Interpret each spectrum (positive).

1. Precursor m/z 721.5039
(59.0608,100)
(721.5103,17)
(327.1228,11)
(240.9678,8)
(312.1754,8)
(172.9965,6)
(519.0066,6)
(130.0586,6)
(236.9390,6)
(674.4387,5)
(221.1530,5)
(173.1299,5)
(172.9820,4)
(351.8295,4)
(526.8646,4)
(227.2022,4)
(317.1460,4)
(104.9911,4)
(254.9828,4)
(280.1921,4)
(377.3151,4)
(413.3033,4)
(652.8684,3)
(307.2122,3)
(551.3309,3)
No annotation. tR 1089 s.

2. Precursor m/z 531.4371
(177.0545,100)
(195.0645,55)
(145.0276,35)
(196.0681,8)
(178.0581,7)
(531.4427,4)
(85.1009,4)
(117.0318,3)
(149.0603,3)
Composition C34H59O4+; not identified further. Estimated probability 0.99. tR 1099 s.
Annotated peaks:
  85.1009 C6H13+
  145.0276 C9H5O2+
  177.0545 C10H9O3+
  195.0645 C10H11O4+
  531.4427 precursor

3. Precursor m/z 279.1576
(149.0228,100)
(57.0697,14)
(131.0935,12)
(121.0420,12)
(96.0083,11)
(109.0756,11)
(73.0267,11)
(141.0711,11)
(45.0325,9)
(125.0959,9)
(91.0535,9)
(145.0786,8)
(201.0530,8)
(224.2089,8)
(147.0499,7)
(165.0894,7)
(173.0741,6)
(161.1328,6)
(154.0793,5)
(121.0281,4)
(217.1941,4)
Ion C16H23O4+, likely [M+H]+ of C16H22O4; structure open. Class: Benzene and substituted derivatives. Estimated probability 0.90. tR 1125 s.
Annotated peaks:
  45.0325 C2H5O+
  57.0697 C4H9+
  91.0535 C7H7+
  121.0281 C7H5O2+
  125.0959 C8H13O+
  149.0228 C8H5O3+
  161.1328 C12H17+
Possible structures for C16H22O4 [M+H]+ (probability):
  Dibutyl phthalate, CCCCOC(=O)c1ccccc1C(=O)OCCCC (30%)
  O=C1CCC2(CC1)OOC1(O2)C2CC3CC(C2)CC1C3 (23%)
  Diisobutyl phthalate, CC(C)COC(=O)c1ccccc1C(=O)OCC(C)C (11%)
  Octyl hydrogen phthalate, CCCCCCCCOC(=O)c1ccccc1C(=O)O (3%)
  other (33%)

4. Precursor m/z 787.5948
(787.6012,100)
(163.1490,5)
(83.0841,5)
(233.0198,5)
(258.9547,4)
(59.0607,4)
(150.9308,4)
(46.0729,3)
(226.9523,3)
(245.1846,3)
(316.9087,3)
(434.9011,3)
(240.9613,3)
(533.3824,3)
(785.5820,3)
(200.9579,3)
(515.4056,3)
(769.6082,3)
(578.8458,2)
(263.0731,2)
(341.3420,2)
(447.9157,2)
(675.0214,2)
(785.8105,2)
Not annotated. tR 1129 s.

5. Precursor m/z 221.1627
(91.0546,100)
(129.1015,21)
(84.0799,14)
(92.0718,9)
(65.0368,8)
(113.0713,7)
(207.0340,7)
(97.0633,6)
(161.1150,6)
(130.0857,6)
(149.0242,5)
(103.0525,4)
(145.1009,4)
Composition C13H21N2O+; not identified further. Estimated probability 0.99. tR 1212 s.
Annotated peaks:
  84.0799 C5H10N+
  91.0546 C7H7+
  113.0713 C5H9N2O+
  129.1015 C6H13N2O+ (loss of C7H8)

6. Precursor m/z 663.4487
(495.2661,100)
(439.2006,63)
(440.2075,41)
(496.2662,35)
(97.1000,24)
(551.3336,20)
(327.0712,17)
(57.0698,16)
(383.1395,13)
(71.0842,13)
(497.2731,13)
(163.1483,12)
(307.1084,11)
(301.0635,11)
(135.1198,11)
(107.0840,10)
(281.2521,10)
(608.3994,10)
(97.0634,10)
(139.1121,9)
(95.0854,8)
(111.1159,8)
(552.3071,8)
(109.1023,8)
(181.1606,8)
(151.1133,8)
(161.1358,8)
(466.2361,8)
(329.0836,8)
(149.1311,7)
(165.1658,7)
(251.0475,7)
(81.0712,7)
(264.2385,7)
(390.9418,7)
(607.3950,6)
Composition C42H64O4P+; not identified further. Estimated probability 0.99. tR 1234 s.
Annotated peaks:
  57.0698 C4H9+
  95.0854 C7H11+
  97.1000 C7H13+
  111.1159 C8H15+
  139.1121 C9H15O+
  163.1483 C12H19+
  307.1084 C16H20O4P+
  383.1395 C22H24O4P+
  439.2006 C26H32O4P+
  495.2661 C30H40O4P+
  608.3994 C38H57O4P+•
Possible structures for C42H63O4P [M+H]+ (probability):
  Tris(2,4-di-tert-butylphenyl)phosphate, CC(C)(C)c1ccc(OP(=O)(Oc2ccc(C(C)(C)C)cc2C(C)(C)C)Oc2ccc(C(C)(C)C)cc2C(C)(C)C)c(C(C)(C)C)c1 (15%)
  tris(2,6-ditert-butylphenyl) phosphate, CC(C)(C)c1cccc(C(C)(C)C)c1OP(=O)(Oc1c(C(C)(C)C)cccc1C(C)(C)C)Oc1c(C(C)(C)C)cccc1C(C)(C)C (3%)
  other (82%)

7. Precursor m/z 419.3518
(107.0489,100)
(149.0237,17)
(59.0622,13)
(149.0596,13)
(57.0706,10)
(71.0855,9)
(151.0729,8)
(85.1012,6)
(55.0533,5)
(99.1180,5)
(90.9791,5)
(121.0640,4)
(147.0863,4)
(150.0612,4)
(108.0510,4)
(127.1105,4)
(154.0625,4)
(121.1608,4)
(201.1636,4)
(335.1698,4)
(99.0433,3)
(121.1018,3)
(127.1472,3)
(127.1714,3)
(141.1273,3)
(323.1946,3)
Ion C27H47O3+, likely [M+H]+ of C27H46O3; structure open. Estimated probability 0.96. tR 1300 s.
Annotated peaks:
  55.0533 C4H7+
  57.0706 C4H9+
  71.0855 C5H11+
  85.1012 C6H13+
  107.0489 C7H7O+
  121.0640 C8H9O+
  149.0596 C9H9O2+
Possible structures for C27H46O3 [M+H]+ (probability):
  octadecyl 3-(4-hydroxyphenyl)propanoate, CCCCCCCCCCCCCCCCCCOC(=O)CCc1ccc(O)cc1 (34%)
  3-(4-octadecoxyphenyl)propanoic acid, CCCCCCCCCCCCCCCCCCOc1ccc(CCC(=O)O)cc1 (4%)
  other (62%)

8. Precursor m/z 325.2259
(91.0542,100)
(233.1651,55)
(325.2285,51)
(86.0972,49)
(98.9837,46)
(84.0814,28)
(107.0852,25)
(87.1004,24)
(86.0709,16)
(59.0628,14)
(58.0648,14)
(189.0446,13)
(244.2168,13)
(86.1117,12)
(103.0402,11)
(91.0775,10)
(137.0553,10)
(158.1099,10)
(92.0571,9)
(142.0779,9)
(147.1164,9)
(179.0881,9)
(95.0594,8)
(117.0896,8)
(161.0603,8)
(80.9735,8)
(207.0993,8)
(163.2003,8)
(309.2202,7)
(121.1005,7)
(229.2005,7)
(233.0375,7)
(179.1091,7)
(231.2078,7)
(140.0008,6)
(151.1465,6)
Composition C21H29N2O+; not identified further. Estimated probability 0.99. tR 1321 s.
Annotated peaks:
  58.0648 C3H8N+
  84.0814 C5H10N+
  86.0972 C5H12N+
  91.0542 C7H7+
  95.0594 C5H7N2+
  107.0852 C8H11+
  121.1005 C9H13+
  147.1164 C11H15+
  233.1651 C14H21N2O+ (loss of C7H8)
  244.2168 C18H28+•
  325.2285 precursor

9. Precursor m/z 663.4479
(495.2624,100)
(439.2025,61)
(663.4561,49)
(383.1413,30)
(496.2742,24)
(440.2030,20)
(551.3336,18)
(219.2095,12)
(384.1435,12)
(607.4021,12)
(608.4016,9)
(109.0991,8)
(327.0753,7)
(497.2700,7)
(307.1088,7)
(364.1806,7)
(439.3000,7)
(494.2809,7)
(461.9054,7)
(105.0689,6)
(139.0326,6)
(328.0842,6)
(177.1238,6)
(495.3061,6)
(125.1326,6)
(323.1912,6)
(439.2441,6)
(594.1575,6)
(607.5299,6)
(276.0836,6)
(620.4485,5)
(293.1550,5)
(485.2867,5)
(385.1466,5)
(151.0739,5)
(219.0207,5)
Formula only (level 4): C42H63O4P, [M+H]+. tR 1334 s.
Annotated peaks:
  105.0689 C8H9+
  125.1326 C9H17+
  219.0207 C11H8O3P+
  219.2095 C16H27+
  307.1088 C16H20O4P+
  383.1413 C22H24O4P+
  439.2025 C26H32O4P+
  439.3000 C32H39O+
  495.2624 C30H40O4P+
  496.2742 C30H41O4P+•
  663.4561 precursor

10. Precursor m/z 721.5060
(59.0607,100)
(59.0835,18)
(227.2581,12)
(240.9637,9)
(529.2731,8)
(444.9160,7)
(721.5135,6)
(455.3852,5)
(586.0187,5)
No confident match or formula. tR 1338 s.

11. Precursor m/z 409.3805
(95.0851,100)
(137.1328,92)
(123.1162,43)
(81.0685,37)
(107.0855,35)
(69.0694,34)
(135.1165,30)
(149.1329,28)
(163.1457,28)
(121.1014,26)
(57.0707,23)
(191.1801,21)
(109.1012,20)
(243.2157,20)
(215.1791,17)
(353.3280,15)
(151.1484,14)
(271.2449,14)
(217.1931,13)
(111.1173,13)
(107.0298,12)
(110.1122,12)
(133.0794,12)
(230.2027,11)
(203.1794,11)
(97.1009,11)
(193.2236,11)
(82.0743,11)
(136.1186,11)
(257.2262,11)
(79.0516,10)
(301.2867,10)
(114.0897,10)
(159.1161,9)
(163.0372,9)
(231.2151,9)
Composition C30H49+; not identified further. Estimated probability 1.00. tR 1360 s.
Annotated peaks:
  57.0707 C4H9+
  69.0694 C5H9+
  95.0851 C7H11+
  97.1009 C7H13+
  107.0855 C8H11+
  109.1012 C8H13+
  111.1173 C8H15+
  121.1014 C9H13+
  123.1162 C9H15+
  135.1165 C10H15+
  137.1328 C10H17+
  149.1329 C11H17+
  151.1484 C11H19+
  159.1161 C12H15+
  203.1794 C15H23+
  215.1791 C16H23+
  230.2027 C17H26+•
  257.2262 C19H29+

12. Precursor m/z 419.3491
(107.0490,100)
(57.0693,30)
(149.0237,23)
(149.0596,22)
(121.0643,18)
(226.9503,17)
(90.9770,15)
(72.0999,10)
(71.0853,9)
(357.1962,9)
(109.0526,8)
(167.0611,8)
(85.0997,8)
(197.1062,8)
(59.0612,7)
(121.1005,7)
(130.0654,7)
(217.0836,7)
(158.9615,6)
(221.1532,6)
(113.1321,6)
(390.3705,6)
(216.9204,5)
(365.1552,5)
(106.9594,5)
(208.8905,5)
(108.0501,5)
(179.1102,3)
Ion C27H47O3+, likely [M+H]+ of C27H46O3; structure open. Estimated probability 0.95. tR 1508 s.
Annotated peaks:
  57.0693 C4H9+
  71.0853 C5H11+
  107.0490 C7H7O+
  113.1321 C8H17+
  121.0643 C8H9O+
  121.1005 C9H13+
  149.0596 C9H9O2+
  221.1532 C14H21O2+
Possible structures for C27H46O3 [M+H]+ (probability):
  octadecyl 3-(4-hydroxyphenyl)propanoate, CCCCCCCCCCCCCCCCCCOC(=O)CCc1ccc(O)cc1 (34%)
  3-(4-octadecoxyphenyl)propanoic acid, CCCCCCCCCCCCCCCCCCOc1ccc(CCC(=O)O)cc1 (4%)
  other (62%)

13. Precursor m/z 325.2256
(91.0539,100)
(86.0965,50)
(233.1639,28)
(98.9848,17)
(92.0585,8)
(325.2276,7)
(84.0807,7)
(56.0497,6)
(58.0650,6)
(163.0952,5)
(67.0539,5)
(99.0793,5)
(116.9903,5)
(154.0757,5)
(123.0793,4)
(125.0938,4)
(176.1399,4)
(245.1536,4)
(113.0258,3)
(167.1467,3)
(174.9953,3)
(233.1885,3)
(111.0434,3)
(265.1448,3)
[M]+ of C21H29N2O. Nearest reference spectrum Denatonium, CC[N+](CC)(CC(=O)Nc1c(C)cccc1C)Cc1ccccc1; the fit is partial, so an isomer is as likely. tR 1567 s.
Annotated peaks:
  56.0497 C3H6N+
  58.0650 C3H8N+
  84.0807 C5H10N+
  86.0965 C5H12N+
  91.0539 C7H7+
  233.1639 C14H21N2O+ (loss of C7H8)
  325.2276 precursor

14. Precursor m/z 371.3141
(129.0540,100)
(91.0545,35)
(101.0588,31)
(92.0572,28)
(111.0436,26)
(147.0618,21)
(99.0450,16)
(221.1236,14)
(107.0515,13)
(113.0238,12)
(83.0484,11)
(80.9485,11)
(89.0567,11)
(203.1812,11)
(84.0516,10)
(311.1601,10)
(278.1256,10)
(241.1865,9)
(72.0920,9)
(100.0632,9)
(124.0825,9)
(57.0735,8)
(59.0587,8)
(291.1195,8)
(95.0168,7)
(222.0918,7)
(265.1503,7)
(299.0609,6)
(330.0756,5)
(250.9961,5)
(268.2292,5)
Composition C22H43O4+; not identified further. Estimated probability 0.96. tR 1612 s.
Annotated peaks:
  83.0484 C5H7O+
  91.0545 C7H7+
  101.0588 C5H9O2+
  111.0436 C6H7O2+
  113.0238 C5H5O3+
  129.0540 C6H9O3+

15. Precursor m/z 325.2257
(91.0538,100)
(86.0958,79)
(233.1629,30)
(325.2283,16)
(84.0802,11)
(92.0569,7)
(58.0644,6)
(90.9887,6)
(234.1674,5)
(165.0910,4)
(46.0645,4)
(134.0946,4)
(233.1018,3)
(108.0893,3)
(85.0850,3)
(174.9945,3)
Denatonium, C21H29N2O, [M]+, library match (level 2). SMILES CC[N+](CC)(CC(=O)Nc1c(C)cccc1C)Cc1ccccc1. tR 1652 s.
Annotated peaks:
  58.0644 C3H8N+
  84.0802 C5H10N+
  86.0958 C5H12N+
  91.0538 C7H7+ benzyl/tropylium
  325.2283 precursor

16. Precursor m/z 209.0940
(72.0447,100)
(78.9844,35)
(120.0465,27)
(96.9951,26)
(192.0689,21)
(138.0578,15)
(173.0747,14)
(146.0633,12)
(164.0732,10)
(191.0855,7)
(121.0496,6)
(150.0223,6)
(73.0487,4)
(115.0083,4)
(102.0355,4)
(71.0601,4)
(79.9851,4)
Ion C7H17N2O3S+, likely [M+H]+ of C7H16N2O3S; structure open. Estimated probability 0.95. tR 1661 s.
Annotated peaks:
  71.0601 C3H7N2+
  72.0447 C3H6NO+
  78.9844 CH3O2S+
  96.9951 CH5O3S+
  120.0465 C4H10NOS+ (loss of C3H7NO2)
  138.0578 C4H12NO2S+ (loss of C3H5NO)
  146.0633 C6H12NOS+ (loss of CH5NO2)
  150.0223 C4H8NO3S+ (loss of C3H9N)
  164.0732 C6H14NO2S+ (loss of CH3NO)
  173.0747 C7H13N2OS+ (loss of 2 H2O)
  192.0689 C7H14NO3S+ (loss of NH3)

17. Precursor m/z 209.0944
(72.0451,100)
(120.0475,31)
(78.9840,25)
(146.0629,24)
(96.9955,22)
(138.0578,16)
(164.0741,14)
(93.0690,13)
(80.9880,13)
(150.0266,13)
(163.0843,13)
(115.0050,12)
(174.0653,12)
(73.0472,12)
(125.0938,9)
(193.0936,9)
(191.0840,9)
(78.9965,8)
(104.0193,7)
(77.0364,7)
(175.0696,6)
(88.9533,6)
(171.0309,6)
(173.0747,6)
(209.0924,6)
Ion C7H17N2O3S+, likely [M+H]+ of C7H16N2O3S; structure open. Estimated probability 0.90. tR 1698 s.
Annotated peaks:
  72.0451 C3H6NO+
  78.9840 CH3O2S+
  93.0690 C7H9+
  96.9955 CH5O3S+
  120.0475 C4H10NOS+ (loss of C3H7NO2)
  138.0578 C4H12NO2S+ (loss of C3H5NO)
  146.0629 C6H12NOS+ (loss of CH5NO2)
  164.0741 C6H14NO2S+ (loss of CH3NO)
  173.0747 C7H13N2OS+ (loss of 2 H2O)
  191.0840 C7H15N2O2S+ (loss of H2O)

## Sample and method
Species: Nepenthes x ventrata
Acquired on: Bruker Daltonics maXis series
Study design: Leaf blades and pitcher tissue of the carnivorous hybrid Nepenthes x ventrata were compared by untargeted LC-MS metabolomics. Pitchers were either fed Drosophila melanogaster for 72 h or left unfed, and polar and non-polar extracts were analysed.
Method: diluted 1:10 injection, positive mode
Time: 0 h
Material: leaf blade
Treatment: untreated (no prey)
Extract: non-polar (MTBE)
Data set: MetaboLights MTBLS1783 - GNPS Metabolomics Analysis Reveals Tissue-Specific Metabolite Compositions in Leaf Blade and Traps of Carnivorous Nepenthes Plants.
Keywords: GNPS Metabolomics MetaboLights
Repository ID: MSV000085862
